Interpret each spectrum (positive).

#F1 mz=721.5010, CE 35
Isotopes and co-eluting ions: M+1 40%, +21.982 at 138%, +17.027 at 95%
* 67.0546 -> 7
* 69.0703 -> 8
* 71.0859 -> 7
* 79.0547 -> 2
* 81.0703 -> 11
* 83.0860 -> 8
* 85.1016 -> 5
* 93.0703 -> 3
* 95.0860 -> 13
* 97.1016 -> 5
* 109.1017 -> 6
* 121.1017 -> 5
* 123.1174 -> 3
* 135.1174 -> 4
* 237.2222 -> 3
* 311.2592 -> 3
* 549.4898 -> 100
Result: Likely formula C38H73O10P ([M+H]+, ion C38H74O10P+). Likely class: Glycerophospholipids. Elutes at 10.5 min.
Annotated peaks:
549.4898 C35H65O4+
121.1017 C9H13+
109.1017 C8H13+
97.1016 C7H13+
95.0860 C7H11+
85.1016 C6H13+
83.0860 C6H11+
81.0703 C6H9+
71.0859 C5H11+
69.0703 C5H9+
67.0546 C5H7+

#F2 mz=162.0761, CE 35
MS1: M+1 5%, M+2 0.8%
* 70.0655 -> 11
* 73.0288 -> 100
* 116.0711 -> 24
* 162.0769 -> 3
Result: Composition C6H12NO4+; not identified further. Elutes at 10.5 min.
Annotated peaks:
162.0769 C6H12NO4+ (precursor)
116.0711 C5H10NO2+ loss of CH2O2
73.0288 C3H5O2+ loss of C3H7NO2
70.0655 C4H8N+ loss of C2H4O4

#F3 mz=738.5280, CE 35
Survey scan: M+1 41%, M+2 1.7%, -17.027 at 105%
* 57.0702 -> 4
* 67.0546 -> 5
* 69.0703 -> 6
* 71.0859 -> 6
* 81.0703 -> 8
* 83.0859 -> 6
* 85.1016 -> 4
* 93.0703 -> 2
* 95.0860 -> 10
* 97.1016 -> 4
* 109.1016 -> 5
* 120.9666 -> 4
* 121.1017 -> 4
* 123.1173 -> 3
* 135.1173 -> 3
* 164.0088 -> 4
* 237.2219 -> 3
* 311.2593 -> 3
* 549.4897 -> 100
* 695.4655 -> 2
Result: phosphatidylglycerol (or its isomer BMP); PG 32:1; C38H73O10P; [M+NH4]+. Elutes at 10.5 min.
Annotated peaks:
549.4897 C35H65O4+
109.1016 C8H13+
97.1016 C7H13+
95.0860 C7H11+
83.0859 C6H11+
81.0703 C6H9+
71.0859 C5H11+
69.0703 C5H9+
67.0546 C5H7+

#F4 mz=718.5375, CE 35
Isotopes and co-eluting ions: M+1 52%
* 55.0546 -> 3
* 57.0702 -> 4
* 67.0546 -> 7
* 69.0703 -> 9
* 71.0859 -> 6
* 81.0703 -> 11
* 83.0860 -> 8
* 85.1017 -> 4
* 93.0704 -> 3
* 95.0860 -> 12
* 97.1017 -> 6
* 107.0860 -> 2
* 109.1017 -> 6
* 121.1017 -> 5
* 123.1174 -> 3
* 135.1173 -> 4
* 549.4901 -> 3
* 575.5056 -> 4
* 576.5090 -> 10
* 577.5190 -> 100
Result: PE 34:1, C39H76NO8P, [M+H]+; phosphatidylethanolamine by its class-specific fragments. Elutes at 10.5 min.
Annotated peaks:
121.1017 C9H13+
109.1017 C8H13+
97.1017 C7H13+
95.0860 C7H11+
83.0860 C6H11+
81.0703 C6H9+
71.0859 C5H11+
69.0703 C5H9+
67.0546 C5H7+
57.0702 C4H9+

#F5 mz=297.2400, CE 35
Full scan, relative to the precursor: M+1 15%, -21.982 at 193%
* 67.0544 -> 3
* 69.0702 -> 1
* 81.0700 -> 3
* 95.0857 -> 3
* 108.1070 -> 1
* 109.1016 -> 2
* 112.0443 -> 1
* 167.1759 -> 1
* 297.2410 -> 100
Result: Likely formula C16H34O3 ([M+Na]+, ion C16H34NaO3+). Another ion of the same compound would help confirm this. Elutes at 10.5 min.
Annotated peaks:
297.2410 C16H34NaO3+ (precursor)
109.1016 C8H13+
95.0857 C7H11+
81.0700 C6H9+
69.0702 C5H9+
67.0544 C5H7+

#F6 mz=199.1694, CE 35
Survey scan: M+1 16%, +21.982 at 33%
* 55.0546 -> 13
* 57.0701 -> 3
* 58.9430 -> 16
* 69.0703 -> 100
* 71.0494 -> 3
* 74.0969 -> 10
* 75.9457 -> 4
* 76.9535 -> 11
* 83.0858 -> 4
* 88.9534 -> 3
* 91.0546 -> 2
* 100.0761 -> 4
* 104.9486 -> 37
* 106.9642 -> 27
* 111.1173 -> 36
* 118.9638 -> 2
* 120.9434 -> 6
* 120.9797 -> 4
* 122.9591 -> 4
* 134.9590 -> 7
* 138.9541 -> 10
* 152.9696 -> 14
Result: Composition C12H23O2+; not identified further. Elutes at 10.6 min.
Annotated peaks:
111.1173 C8H15+ loss of C4H8O2
69.0703 C5H9+
55.0546 C4H7+

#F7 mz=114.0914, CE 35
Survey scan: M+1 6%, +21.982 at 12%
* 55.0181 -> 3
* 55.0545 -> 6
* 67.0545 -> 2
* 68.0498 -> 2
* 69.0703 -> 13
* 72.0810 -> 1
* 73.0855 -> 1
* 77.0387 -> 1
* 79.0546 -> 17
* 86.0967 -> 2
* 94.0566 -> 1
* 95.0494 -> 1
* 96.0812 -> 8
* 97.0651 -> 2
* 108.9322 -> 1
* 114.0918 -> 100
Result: Composition C6H12NO+; not identified further. Elutes at 10.5 min.
Annotated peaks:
114.0918 C6H12NO+ (precursor)
97.0651 C6H9O+ loss of NH3
96.0812 C6H10N+ loss of H2O
86.0967 C5H12N+ loss of CO
79.0546 C6H7+ loss of H2O + NH3
72.0810 C4H10N+ loss of C2H2O
69.0703 C5H9+ loss of CH3NO
68.0498 C4H6N+ loss of C2H6O
67.0545 C5H7+ loss of CH5NO
55.0545 C4H7+ loss of C2H5NO
55.0181 C3H3O+ loss of C3H9N

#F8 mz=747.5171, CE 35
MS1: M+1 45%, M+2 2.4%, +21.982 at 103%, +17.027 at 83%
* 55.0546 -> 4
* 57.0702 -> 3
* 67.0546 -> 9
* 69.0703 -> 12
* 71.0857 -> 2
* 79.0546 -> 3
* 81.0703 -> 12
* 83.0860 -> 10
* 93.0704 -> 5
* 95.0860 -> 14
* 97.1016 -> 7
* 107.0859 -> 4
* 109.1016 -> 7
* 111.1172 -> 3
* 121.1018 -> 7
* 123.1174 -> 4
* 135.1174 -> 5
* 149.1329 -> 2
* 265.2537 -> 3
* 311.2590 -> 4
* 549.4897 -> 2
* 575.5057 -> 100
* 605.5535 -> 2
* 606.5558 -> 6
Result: Ion formula probably C40H76O10P+. Elutes at 10.6 min.
Annotated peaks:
575.5057 C37H67O4+
135.1174 C10H15+
121.1018 C9H13+
109.1016 C8H13+
97.1016 C7H13+
95.0860 C7H11+
93.0704 C7H9+
83.0860 C6H11+
81.0703 C6H9+
69.0703 C5H9+
67.0546 C5H7+

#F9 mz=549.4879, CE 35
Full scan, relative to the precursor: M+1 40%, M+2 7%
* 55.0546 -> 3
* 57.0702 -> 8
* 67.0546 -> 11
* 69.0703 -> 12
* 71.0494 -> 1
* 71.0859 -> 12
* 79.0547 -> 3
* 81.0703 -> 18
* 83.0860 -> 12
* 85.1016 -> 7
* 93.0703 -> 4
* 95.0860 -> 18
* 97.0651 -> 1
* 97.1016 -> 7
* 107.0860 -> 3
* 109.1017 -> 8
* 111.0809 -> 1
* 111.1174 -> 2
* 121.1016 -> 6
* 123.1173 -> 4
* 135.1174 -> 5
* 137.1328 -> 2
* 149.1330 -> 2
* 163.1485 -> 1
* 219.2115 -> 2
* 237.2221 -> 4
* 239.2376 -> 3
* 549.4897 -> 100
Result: Composition C35H65O4+; not identified further. Likely class: Glycerolipids. Elutes at 10.5 min.
Annotated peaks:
549.4897 C35H65O4+ (precursor)
239.2376 C16H31O+
237.2221 C16H29O+
219.2115 C16H27+
149.1330 C11H17+
137.1328 C10H17+
135.1174 C10H15+
123.1173 C9H15+
121.1016 C9H13+
111.1174 C8H15+
109.1017 C8H13+
107.0860 C8H11+
97.1016 C7H13+
95.0860 C7H11+
93.0703 C7H9+
85.1016 C6H13+
83.0860 C6H11+
81.0703 C6H9+
79.0547 C6H7+
71.0859 C5H11+
69.0703 C5H9+
67.0546 C5H7+
57.0702 C4H9+
55.0546 C4H7+

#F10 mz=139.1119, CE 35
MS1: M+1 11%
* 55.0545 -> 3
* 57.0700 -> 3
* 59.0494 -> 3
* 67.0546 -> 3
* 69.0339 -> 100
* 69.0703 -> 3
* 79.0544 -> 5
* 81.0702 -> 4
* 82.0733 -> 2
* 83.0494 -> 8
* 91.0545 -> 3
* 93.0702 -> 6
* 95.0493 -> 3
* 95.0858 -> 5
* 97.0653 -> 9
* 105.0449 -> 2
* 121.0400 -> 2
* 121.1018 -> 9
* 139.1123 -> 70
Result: [M+H]+ of Isophorone (C9H14O); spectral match. C1(C)(C)CC(=O)C=C(C)C1. Belongs to Organic oxygen compounds > Organooxygen compounds. Elutes at 10.6 min.
Annotated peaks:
139.1123 C9H15O+ (precursor)
121.1018 C9H13+ loss of H2O
97.0653 C6H9O+ loss of C3H6
95.0858 C7H11+ loss of C2H4O
93.0702 C7H9+ loss of C2H6O
91.0545 C7H7+ loss of C2H8O
83.0494 C5H7O+ loss of C4H8
81.0702 C6H9+ loss of C3H6O
79.0544 C6H7+ loss of C3H8O
69.0339 C4H5O+ loss of C5H10
55.0545 C4H7+ loss of C5H8O

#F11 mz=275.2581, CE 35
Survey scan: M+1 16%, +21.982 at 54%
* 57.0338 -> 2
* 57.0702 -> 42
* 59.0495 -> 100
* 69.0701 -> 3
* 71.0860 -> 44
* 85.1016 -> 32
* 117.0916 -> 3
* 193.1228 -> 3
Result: Likely formula C16H34O3 ([M+H]+, ion C16H35O3+). Elutes at 10.5 min.
Annotated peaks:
85.1016 C6H13+
71.0860 C5H11+
59.0495 C3H7O+
57.0702 C4H9+
Chance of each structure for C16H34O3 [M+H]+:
1-(1-decoxypropan-2-yloxy)propan-2-ol, CCCCCCCCCCOCC(C)OCC(C)O, p=0.11
CC(C)CCCC(C)CCOCC(C)OCC(C)O (in silico), p=0.08
none of these, p=0.81

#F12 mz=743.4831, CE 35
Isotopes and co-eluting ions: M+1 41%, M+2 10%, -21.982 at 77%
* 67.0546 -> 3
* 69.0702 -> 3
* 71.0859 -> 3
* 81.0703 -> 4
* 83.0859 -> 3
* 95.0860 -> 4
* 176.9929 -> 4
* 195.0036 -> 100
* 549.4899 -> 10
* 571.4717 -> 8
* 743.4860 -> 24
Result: Likely formula C38H73O10P ([M+Na]+, ion C38H73NaO10P+). Likely class: Glycerophospholipids. Elutes at 10.5 min.
Annotated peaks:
743.4860 C38H73NaO10P+ (precursor)
571.4717 C35H64NaO4+
549.4899 C35H65O4+
195.0036 C3H9NaO6P+
95.0860 C7H11+
81.0703 C6H9+

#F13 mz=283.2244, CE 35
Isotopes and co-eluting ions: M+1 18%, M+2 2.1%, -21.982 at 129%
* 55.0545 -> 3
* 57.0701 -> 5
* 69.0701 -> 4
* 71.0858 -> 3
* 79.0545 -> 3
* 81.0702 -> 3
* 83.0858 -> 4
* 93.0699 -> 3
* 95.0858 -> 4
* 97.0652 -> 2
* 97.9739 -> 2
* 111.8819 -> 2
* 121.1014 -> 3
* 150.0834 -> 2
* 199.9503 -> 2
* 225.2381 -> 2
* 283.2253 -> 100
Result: Likely formula C15H32O3 ([M+Na]+, ion C15H32NaO3+). Likely class: Organooxygen compounds. Another ion of the same compound would help confirm this. Elutes at 10.5 min.
Annotated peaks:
283.2253 C15H32NaO3+ (precursor)
121.1014 C9H13+
97.0652 C6H9O+
95.0858 C7H11+
93.0699 C7H9+
83.0858 C6H11+
81.0702 C6H9+
79.0545 C6H7+
71.0858 C5H11+
69.0701 C5H9+
57.0701 C4H9+
55.0545 C4H7+

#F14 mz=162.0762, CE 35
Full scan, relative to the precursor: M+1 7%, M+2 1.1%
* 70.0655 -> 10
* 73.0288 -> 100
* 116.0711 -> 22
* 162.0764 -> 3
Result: Composition C6H12NO4+; not identified further. Elutes at 10.6 min.
Annotated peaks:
162.0764 C6H12NO4+ (precursor)
116.0711 C5H10NO2+ loss of CH2O2
73.0288 C3H5O2+ loss of C3H7NO2
70.0655 C4H8N+ loss of C2H4O4

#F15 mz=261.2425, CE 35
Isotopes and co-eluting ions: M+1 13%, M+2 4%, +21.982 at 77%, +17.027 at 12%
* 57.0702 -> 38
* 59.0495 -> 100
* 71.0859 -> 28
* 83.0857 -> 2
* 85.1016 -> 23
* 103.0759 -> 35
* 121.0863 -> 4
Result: Likely formula C15H32O3 ([M+H]+, ion C15H33O3+). Likely class: Organooxygen compounds. Elutes at 10.5 min.
Annotated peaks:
103.0759 C5H11O2+
85.1016 C6H13+
71.0859 C5H11+
59.0495 C3H7O+
57.0702 C4H9+
Chance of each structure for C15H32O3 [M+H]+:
1-[2-(2-methoxyethoxy)ethoxy]decane, CCCCCCCCCCOCCOCCOC, p=0.45
none of these, p=0.55

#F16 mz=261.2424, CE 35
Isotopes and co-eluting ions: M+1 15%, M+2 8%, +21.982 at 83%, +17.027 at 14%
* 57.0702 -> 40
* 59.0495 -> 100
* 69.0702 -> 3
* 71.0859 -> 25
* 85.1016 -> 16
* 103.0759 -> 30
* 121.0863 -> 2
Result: Likely formula C15H32O3 ([M+H]+, ion C15H33O3+). Likely class: Organooxygen compounds. Elutes at 10.5 min.
Annotated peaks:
103.0759 C5H11O2+
85.1016 C6H13+
71.0859 C5H11+
59.0495 C3H7O+
57.0702 C4H9+
Chance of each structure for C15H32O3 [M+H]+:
1-[2-(2-methoxyethoxy)ethoxy]decane, CCCCCCCCCCOCCOCCOC, p=0.45
none of these, p=0.55

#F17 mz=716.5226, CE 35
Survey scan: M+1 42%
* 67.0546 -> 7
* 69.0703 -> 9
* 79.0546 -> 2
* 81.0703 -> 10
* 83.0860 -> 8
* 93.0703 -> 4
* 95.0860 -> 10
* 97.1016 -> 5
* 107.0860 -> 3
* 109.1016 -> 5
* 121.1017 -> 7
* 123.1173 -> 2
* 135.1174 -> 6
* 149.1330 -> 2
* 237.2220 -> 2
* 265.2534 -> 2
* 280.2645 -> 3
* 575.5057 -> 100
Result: Lipid: PE 34:2 (C39H74NO8P, [M+H]+). Only the total of carbons and double bonds is known. Elutes at 10.6 min.
Annotated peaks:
575.5057 C37H67O4+
135.1174 C10H15+
121.1017 C9H13+
109.1016 C8H13+
97.1016 C7H13+
95.0860 C7H11+
93.0703 C7H9+
83.0860 C6H11+
81.0703 C6H9+
69.0703 C5H9+
67.0546 C5H7+

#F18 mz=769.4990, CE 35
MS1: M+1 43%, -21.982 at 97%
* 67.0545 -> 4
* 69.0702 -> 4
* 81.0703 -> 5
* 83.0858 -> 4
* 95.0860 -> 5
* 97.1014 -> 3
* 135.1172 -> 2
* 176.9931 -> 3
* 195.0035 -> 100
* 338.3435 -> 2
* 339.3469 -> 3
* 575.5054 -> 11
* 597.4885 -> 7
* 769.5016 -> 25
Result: Likely formula C40H75O10P ([M+Na]+, ion C40H75NaO10P+). Likely class: Glycerophospholipids. Elutes at 10.5 min.
Annotated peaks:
769.5016 C40H75NaO10P+ (precursor)
195.0035 C3H9NaO6P+
95.0860 C7H11+
81.0703 C6H9+

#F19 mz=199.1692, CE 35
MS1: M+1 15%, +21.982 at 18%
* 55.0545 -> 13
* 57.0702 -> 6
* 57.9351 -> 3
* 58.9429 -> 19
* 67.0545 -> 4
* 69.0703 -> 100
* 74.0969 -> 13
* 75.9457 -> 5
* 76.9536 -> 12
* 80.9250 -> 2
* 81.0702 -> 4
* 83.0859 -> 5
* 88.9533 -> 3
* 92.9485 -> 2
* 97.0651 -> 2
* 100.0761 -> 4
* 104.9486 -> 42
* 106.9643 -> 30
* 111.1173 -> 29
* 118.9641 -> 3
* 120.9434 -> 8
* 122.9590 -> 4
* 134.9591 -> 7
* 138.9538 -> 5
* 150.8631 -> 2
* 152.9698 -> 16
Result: Composition C12H23O2+; not identified further. Elutes at 10.5 min.
Annotated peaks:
111.1173 C8H15+ loss of C4H8O2
83.0859 C6H11+
69.0703 C5H9+
57.0702 C4H9+
55.0545 C4H7+

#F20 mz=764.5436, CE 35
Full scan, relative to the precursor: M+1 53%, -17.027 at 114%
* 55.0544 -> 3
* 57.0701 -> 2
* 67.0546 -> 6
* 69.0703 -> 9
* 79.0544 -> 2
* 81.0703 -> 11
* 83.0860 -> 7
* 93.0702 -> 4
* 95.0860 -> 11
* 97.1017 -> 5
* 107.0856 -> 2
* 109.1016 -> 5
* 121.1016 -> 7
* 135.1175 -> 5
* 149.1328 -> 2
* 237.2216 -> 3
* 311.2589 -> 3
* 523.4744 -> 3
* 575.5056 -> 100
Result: phosphatidylglycerol (or its isomer BMP); PG 34:2; C40H75O10P; [M+NH4]+. Elutes at 10.5 min.
Annotated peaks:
575.5056 C37H67O4+
135.1175 C10H15+
121.1016 C9H13+
109.1016 C8H13+
97.1017 C7H13+
95.0860 C7H11+
83.0860 C6H11+
81.0703 C6H9+
69.0703 C5H9+
67.0546 C5H7+

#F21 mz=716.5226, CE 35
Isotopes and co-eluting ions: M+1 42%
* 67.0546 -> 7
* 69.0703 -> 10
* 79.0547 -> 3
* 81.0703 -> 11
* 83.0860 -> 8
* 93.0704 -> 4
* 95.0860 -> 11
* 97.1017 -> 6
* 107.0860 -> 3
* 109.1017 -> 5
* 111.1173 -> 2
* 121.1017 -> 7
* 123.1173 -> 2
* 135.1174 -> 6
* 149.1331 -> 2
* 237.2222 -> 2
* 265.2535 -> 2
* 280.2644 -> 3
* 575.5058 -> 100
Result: PE 34:2, C39H74NO8P, [M+H]+; phosphatidylethanolamine by its class-specific fragments. Elutes at 10.5 min.
Annotated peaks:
575.5058 C37H67O4+
135.1174 C10H15+
121.1017 C9H13+
109.1017 C8H13+
97.1017 C7H13+
95.0860 C7H11+
83.0860 C6H11+
81.0703 C6H9+
69.0703 C5H9+
67.0546 C5H7+

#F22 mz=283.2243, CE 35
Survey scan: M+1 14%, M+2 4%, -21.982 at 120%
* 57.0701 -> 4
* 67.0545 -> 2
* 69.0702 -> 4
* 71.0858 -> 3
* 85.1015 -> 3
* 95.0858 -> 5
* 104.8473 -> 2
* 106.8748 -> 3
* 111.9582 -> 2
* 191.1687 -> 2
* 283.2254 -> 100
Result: Likely formula C15H32O3 ([M+Na]+, ion C15H32NaO3+). Likely class: Organooxygen compounds. Another ion of the same compound would help confirm this. Elutes at 10.5 min.
Annotated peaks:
283.2254 C15H32NaO3+ (precursor)
95.0858 C7H11+
85.1015 C6H13+
71.0858 C5H11+
69.0702 C5H9+
67.0545 C5H7+
57.0701 C4H9+

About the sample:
Species: Vibrio cholerae
Instrument: Thermo Fusion Orbitrap
Material: bacterial cells
Method: rp pos
Strain: N16961 background
Sample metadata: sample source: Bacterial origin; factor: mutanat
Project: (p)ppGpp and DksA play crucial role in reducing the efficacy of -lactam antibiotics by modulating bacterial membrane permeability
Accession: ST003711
